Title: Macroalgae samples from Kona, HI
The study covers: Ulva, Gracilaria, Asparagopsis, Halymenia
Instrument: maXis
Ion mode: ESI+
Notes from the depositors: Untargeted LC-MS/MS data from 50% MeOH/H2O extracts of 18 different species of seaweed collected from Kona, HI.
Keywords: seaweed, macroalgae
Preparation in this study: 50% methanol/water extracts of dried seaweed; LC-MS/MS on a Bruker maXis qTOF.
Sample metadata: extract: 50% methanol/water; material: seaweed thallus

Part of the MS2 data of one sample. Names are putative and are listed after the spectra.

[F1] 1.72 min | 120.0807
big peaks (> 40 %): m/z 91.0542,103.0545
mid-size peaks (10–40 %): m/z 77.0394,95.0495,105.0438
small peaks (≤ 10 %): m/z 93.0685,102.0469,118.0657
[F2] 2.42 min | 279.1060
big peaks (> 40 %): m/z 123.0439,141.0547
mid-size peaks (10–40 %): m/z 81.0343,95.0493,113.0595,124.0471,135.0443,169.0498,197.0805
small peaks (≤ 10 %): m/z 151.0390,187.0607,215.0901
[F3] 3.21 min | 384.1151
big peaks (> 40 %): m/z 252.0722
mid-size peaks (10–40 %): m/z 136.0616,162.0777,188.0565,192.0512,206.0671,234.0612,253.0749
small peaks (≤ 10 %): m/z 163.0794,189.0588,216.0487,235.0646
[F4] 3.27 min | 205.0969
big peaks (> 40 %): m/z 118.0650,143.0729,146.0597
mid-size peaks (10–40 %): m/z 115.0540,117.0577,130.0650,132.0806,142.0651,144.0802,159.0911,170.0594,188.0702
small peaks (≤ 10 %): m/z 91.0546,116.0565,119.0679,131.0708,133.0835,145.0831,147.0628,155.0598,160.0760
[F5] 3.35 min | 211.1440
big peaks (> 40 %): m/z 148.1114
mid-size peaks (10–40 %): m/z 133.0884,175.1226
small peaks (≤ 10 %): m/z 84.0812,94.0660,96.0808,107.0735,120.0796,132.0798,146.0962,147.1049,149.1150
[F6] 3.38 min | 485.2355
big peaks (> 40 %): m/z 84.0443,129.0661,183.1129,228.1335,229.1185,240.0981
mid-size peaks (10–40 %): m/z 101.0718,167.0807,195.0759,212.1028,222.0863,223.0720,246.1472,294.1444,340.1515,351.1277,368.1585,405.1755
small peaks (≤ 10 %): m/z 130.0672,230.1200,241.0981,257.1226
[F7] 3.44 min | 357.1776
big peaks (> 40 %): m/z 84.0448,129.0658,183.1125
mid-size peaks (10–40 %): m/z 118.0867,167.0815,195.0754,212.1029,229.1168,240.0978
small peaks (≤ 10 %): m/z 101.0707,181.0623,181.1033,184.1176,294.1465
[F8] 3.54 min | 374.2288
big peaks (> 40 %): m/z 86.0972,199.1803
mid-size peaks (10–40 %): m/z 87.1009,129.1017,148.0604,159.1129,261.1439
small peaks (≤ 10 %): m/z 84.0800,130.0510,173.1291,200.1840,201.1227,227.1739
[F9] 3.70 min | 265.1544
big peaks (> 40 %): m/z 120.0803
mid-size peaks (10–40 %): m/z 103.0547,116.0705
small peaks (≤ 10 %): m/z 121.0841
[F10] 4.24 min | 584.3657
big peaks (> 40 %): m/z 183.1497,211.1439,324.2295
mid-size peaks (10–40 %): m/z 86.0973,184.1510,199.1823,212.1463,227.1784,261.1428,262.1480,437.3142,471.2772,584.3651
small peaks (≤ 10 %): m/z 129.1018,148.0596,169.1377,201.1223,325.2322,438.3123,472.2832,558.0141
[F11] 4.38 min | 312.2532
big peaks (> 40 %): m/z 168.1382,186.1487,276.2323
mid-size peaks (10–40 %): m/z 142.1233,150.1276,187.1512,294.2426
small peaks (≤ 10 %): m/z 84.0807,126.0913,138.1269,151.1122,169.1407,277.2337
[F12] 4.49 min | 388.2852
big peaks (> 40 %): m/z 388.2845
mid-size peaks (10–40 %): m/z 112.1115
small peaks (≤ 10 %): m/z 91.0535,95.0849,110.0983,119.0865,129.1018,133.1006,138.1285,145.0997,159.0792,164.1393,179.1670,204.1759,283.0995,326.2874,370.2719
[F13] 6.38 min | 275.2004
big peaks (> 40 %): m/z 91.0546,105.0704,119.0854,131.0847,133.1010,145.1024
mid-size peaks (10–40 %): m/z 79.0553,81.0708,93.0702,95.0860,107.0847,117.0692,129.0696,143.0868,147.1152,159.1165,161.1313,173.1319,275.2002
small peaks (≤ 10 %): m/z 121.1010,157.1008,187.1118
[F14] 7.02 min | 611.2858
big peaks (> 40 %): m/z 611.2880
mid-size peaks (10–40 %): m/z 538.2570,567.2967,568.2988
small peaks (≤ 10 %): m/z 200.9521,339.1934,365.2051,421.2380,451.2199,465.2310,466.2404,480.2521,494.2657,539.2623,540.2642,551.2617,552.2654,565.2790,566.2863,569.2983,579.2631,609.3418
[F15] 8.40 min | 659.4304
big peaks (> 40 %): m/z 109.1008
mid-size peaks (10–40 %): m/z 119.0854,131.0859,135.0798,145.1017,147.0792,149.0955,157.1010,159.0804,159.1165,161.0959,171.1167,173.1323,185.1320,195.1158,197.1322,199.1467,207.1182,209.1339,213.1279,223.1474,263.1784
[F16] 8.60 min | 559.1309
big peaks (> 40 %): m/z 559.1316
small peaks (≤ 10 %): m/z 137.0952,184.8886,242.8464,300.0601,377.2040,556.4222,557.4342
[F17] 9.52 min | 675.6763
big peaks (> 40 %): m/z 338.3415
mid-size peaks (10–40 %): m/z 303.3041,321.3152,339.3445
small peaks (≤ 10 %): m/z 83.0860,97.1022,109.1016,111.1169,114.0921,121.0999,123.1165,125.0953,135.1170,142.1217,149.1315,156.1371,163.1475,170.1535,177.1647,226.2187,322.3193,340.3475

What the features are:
F1 (120.0807): Composition C8H10N+; not identified further. Possibly formed in the source.
Peak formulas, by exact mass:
  103.0545 = C8H7+ loss of NH3
  91.0542 = C7H7+ loss of CH3N
  77.0394 = C6H5+ loss of C2H5N
F2 (279.1060): Ion C11H19O8+, likely [M+H]+ of C11H18O8; structure open. Estimated probability 0.90.
Peak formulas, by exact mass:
  215.0901 = C10H15O5+ loss of CH2O2 + H2O
  197.0805 = C10H13O4+ loss of CH6O4
  187.0607 = C8H11O5+ loss of C3H8O3
  169.0498 = C8H9O4+ loss of C3H10O4
  151.0390 = C8H7O3+ loss of C3H12O5
  141.0547 = C7H9O3+ loss of C4H10O5
  135.0443 = C8H7O2+ loss of C3H12O6
  123.0439 = C7H7O2+ loss of C4H12O6
  113.0595 = C6H9O2+ loss of C5H10O6
  95.0493 = C6H7O+ loss of C5H12O7
  81.0343 = C5H5O+ loss of C6H14O7
F3 (384.1151): [M+H]+, C14H17N5O8, O=C(O)C(CC(=O)O)Nc1ncnc2c1ncn2C1OC(CO)C(O)C1O, S-N6-succinyladenosine [level 2].
Peak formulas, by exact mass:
  252.0722 = C9H10N5O4+ (piece *n1cnc2c(NC(CC(=O)O)C(=O)O)ncnc21)
  206.0671 = C8H8N5O2+ loss of C6H10O6
  192.0512 = C7H6N5O2+ loss of C7H12O6
  188.0565 = C8H6N5O+ loss of C6H12O7
  162.0777 = C7H8N5+
  136.0616 = C5H6N5+ protonated adenine
F4 (205.0969): Putatively Tryptophan (C11H12N2O2, [M+H]+): NC(Cc1c[nH]c2ccccc12)C(=O)O.
Peak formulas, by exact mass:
  188.0702 = C11H10NO2+ loss of NH3
  170.0594 = C11H8NO+ loss of H2O + NH3
  159.0911 = C10H11N2+ tryptophan immonium
  146.0597 = C9H8NO+ loss of C2H5NO
  144.0802 = C10H10N+ loss of CH3NO2
  143.0729 = C10H9N+•
  142.0651 = C10H8N+ loss of CH5NO2
  132.0806 = C9H10N+ (piece *Cc1c[nH]c2ccccc12)
  130.0650 = C9H8N+ indolylmethyl (quinolinium)
  118.0650 = C8H8N+ (piece *c1c[nH]c2ccccc12)
  117.0577 = C8H7N+•
  115.0540 = C9H7+ loss of C2H6N2O2
  91.0546 = C7H7+ loss of C4H6N2O2
F5 (211.1440): Ion C11H19N2O2+, likely [M+H]+ of C11H18N2O2; structure open. Estimated probability 0.91.
Peak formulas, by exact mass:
  175.1226 = C11H15N2+ loss of 2 H2O
  148.1114 = C10H14N+ loss of CH5NO2
  146.0962 = C10H12N+ loss of CH7NO2
  132.0798 = C9H10N+ loss of C2H9NO2
  120.0796 = C8H10N+ loss of C3H9NO2
  96.0808 = C6H10N+ loss of C5H9NO2
  94.0660 = C6H8N+ loss of C5H11NO2
  84.0812 = C5H10N+ loss of C6H9NO2
F6 (485.2355): Ion C20H33N6O8+, likely [M+H]+ of C20H32N6O8; structure open.
Structure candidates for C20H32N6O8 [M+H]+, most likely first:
  CC(C)C(NC(=O)C(CCC(N)=O)NC(=O)C(CCC(N)=O)NC(=O)C1CCC(=O)N1)C(=O)O (in silico) 0.21
  none of these 0.79
Peak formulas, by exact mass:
  405.1755 = C19H25N4O6+ loss of CH8N2O2
  294.1444 = C14H20N3O4+ loss of C6H13N3O4
  257.1226 = C9H21O8+
  246.1472 = C13H18N4O+•
  240.0981 = C10H14N3O4+
  228.1335 = C10H18N3O3+
  222.0863 = C10H12N3O3+
  212.1028 = C9H14N3O3+
  195.0759 = C9H11N2O3+
  183.1129 = C9H15N2O2+
  167.0807 = C8H11N2O2+
  129.0661 = C5H9N2O2+
  84.0443 = C4H6NO+
F7 (357.1776): Composition C15H25N4O6+; not identified further. Estimated probability 0.95.
Structure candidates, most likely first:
  CC(C)C(NC(=O)C(CCC(N)=O)NC(=O)C1CCC(=O)N1)C(=O)O as [M+H]+ (in silico) 0.05
  Gln-Glu-Val, CC(C)C(NC(=O)C(CCC(=O)O)NC(=O)C(N)CCC(N)=O)C(=O)O as [M+H-H2O]+ 0.04
  Glu-Gln-Val, CC(C)C(NC(=O)C(CCC(N)=O)NC(=O)C(N)CCC(=O)O)C(=O)O as [M+H-H2O]+ 0.04
  none of these 0.87
Peak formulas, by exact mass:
  240.0978 = C10H14N3O4+ loss of C5H11NO2
  212.1029 = C9H14N3O3+ loss of C6H11NO3
  195.0754 = C9H11N2O3+ loss of C6H14N2O3
  183.1125 = C9H15N2O2+ loss of C6H10N2O4
  167.0815 = C8H11N2O2+ loss of C7H14N2O4
  129.0658 = C5H9N2O2+
  118.0867 = C5H12NO2+
  101.0707 = C4H9N2O+
  84.0448 = C4H6NO+
F8 (374.2288): Ion C17H32N3O6+, likely [M+H]+ of C17H31N3O6; structure open.
Structure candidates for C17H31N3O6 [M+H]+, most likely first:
  Ile-Ile-Glu, CCC(C)C(N)C(=O)NC(C(=O)NC(CCC(=O)O)C(=O)O)C(C)CC 0.06
  Leu-Leu-Glu, CC(C)CC(N)C(=O)NC(CC(C)C)C(=O)NC(CCC(=O)O)C(=O)O 0.06
  Ile-Leu-Glu, CCC(C)C(N)C(=O)NC(CC(C)C)C(=O)NC(CCC(=O)O)C(=O)O 0.05
  none of these 0.83
Peak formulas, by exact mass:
  261.1439 = C11H21N2O5+ loss of C6H11NO
  201.1227 = C9H17N2O3+ loss of C8H15NO3
  199.1803 = C11H23N2O+ loss of C6H9NO5
  173.1291 = C8H17N2O2+
  159.1129 = C7H15N2O2+
  148.0604 = C5H10NO4+
  129.1017 = C6H13N2O+
  86.0972 = C5H12N+
  84.0800 = C5H10N+
F9 (265.1544): Ion C14H21N2O3+, likely [M+H]+ of C14H20N2O3; structure open. Likely class: Carboxylic acids and derivatives.
Peak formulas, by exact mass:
  120.0803 = C8H10N+ loss of C6H11NO3
  116.0705 = C5H10NO2+ loss of C9H11NO
  103.0547 = C8H7+ loss of C6H14N2O3
F10 (584.3657): Ion C28H50N5O8+, likely [M+H]+ of C28H49N5O8; structure open. Likely class: Polypeptides. Estimated probability 0.96.
Peak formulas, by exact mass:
  584.3651 = C28H50N5O8+ precursor
  438.3123 = C27H40N3O2+ loss of CH10N2O6
  324.2295 = C19H32O4+•
  227.1784 = C17H23+
  211.1439 = C11H19N2O2+
  201.1223 = C9H17N2O3+
  183.1497 = C10H19N2O+
  148.0596 = C5H10NO4+
  129.1018 = C6H13N2O+
F11 (312.2532): Ion C18H34NO3+, likely [M+H]+ of C18H33NO3; structure open.
Peak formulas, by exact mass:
  294.2426 = C18H32NO2+ loss of H2O
  276.2323 = C18H30NO+ loss of 2 H2O
  186.1487 = C10H20NO2+ loss of C8H14O
  168.1382 = C10H18NO+ loss of C8H16O2
  151.1122 = C10H15O+ loss of C8H19NO2
  150.1276 = C10H16N+ loss of C8H18O3
  142.1233 = C8H16NO+ loss of C10H18O2
  138.1269 = C9H16N+ loss of C9H18O3
  126.0913 = C7H12NO+ loss of C11H22O2
  84.0807 = C5H10N+
F12 (388.2852): Composition C24H38NO3+; not identified further.
Peak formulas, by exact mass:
  388.2845 = C24H38NO3+ precursor
  370.2719 = C24H36NO2+ loss of H2O
  138.1285 = C9H16N+
  133.1006 = C10H13+
  112.1115 = C7H14N+
  95.0849 = C7H11+
  91.0535 = C7H7+
F13 (275.2004): Composition C18H27O2+; not identified further. Likely class: Fatty Acyls.
Peak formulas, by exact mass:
  275.2002 = C18H27O2+ precursor
  187.1118 = C13H15O+ loss of C5H12O
  173.1319 = C13H17+ loss of C5H10O2
  161.1313 = C12H17+ loss of C6H10O2
  159.1165 = C12H15+ loss of C6H12O2
  157.1008 = C12H13+ loss of C6H14O2
  133.1010 = C10H13+ loss of C8H14O2
  131.0847 = C10H11+ loss of C8H16O2
  129.0696 = C10H9+ loss of C8H18O2
  121.1010 = C9H13+ loss of C9H14O2
  119.0854 = C9H11+ loss of C9H16O2
  117.0692 = C9H9+ loss of C9H18O2
  107.0847 = C8H11+ loss of C10H16O2
  105.0704 = C8H9+ loss of C10H18O2
  95.0860 = C7H11+ loss of C11H16O2
  93.0702 = C7H9+ loss of C11H18O2
  91.0546 = C7H7+ loss of C11H20O2
F14 (611.2858): Ion C35H39N4O6+, likely [M+H]+ of C35H38N4O6; structure open. Likely class: Tetrapyrroles and derivatives.
Peak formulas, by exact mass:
  611.2880 = C35H39N4O6+ precursor
  567.2967 = C34H39N4O4+ loss of CO2
  566.2863 = C34H38N4O4+•
  565.2790 = C34H37N4O4+ loss of CH2O2
  538.2570 = C34H36NO5+ loss of CH3N3O
  480.2521 = C32H34NO3+ loss of C3H5N3O3
  466.2404 = C34H30N2+•
  465.2310 = C34H29N2+ loss of CH10N2O6
  365.2051 = C19H29N2O5+
F15 (659.4304): [M+H]+ of Fucoxanthin (C42H58O6); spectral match. CC(=O)OC1CC(C)(C)C(=C=CC(C)=CC=CC(C)=CC=CC=C(C)C=CC=C(C)C(=O)CC23OC2(C)CC(O)CC3(C)C)C(C)(O)C1 Stereochemistry is not determined.
Peak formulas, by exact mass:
  263.1784 = C20H23+
  223.1474 = C17H19+
  213.1279 = C15H17O+
  197.1322 = C15H17+
  195.1158 = C15H15+
  185.1320 = C14H17+
  173.1323 = C13H17+
  171.1167 = C13H15+
  161.0959 = C11H13O+
  159.1165 = C12H15+
  159.0804 = C11H11O+
  157.1010 = C12H13+
  149.0955 = C10H13O+
  145.1017 = C11H13+
  135.0798 = C9H11O+
  119.0854 = C9H11+
  109.1008 = C8H13+
F16 (559.1309): Not annotated.
F17 (675.6763): Composition C44H87N2O2+; not identified further. Estimated probability 0.99.
Peak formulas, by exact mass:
  338.3415 = C22H44NO+
  321.3152 = C22H41O+
  303.3041 = C22H39+
  170.1535 = C10H20NO+
  163.1475 = C12H19+
  156.1371 = C9H18NO+
  149.1315 = C11H17+
  142.1217 = C8H16NO+
  135.1170 = C10H15+
  114.0921 = C6H12NO+
  111.1169 = C8H15+
  109.1016 = C8H13+
